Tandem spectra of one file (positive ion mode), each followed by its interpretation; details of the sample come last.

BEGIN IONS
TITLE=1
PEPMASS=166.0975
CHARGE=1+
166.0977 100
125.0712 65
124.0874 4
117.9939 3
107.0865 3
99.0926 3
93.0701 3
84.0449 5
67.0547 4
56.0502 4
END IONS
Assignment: Ion formula C8H12N3O+; adduct and structure open. Estimated probability 0.99. RT 12 s.
Peak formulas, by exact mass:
- 166.0977 = C8H12N3O+ (precursor)
- 125.0712 = C6H9N2O+ (C2H3N lost)
- 124.0874 = C6H10N3+ (C2H2O lost)
- 93.0701 = C7H9+ (CH3N3O lost)
- 84.0449 = C4H6NO+ (C4H6N2 lost)
- 67.0547 = C5H7+ (C3H5N3O lost)
- 56.0502 = C3H6N+

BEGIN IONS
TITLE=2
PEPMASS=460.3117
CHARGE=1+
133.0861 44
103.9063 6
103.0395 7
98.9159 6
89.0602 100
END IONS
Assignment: Likely formula C20H42O10 ([M+NH4]+, ion C20H46NO10+). Class: Organooxygen compounds. Estimated probability 0.95. RT 200 s.
Peak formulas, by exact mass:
- 133.0861 = C6H13O3+
- 103.0395 = C4H7O3+
- 89.0602 = C4H9O2+
Ranked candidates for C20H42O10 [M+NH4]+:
- PEG-10EO, CCOCCOCCOCCOCCOCCOCCOCCOCCOCCO, p=0.12
- OCCOCCOCCOCCOCCCCOCCOCCOCCOCCO, p=0.09
- something else, p=0.79

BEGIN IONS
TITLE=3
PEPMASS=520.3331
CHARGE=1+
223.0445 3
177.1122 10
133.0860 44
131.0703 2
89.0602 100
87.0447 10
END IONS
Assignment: Level 2: undecaethylene glycol | C22H46O12 | [M+NH4]+ | OCCOCCOCCOCCOCCOCCOCCOCCOCCOCCOCCO. (Organic oxygen compounds > Organooxygen compounds). RT 230 s.
Peak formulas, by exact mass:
- 177.1122 = C8H17O4+ (*CCOCCOCCOCCO)
- 133.0860 = C6H13O3+ (*CCOCCOCCO)
- 131.0703 = C6H11O3+
- 89.0602 = C4H9O2+ (*CCOCCO)
- 87.0447 = C4H7O2+

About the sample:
Acquired on: Q Exactive HF
This injection: run type: blank
Dataset: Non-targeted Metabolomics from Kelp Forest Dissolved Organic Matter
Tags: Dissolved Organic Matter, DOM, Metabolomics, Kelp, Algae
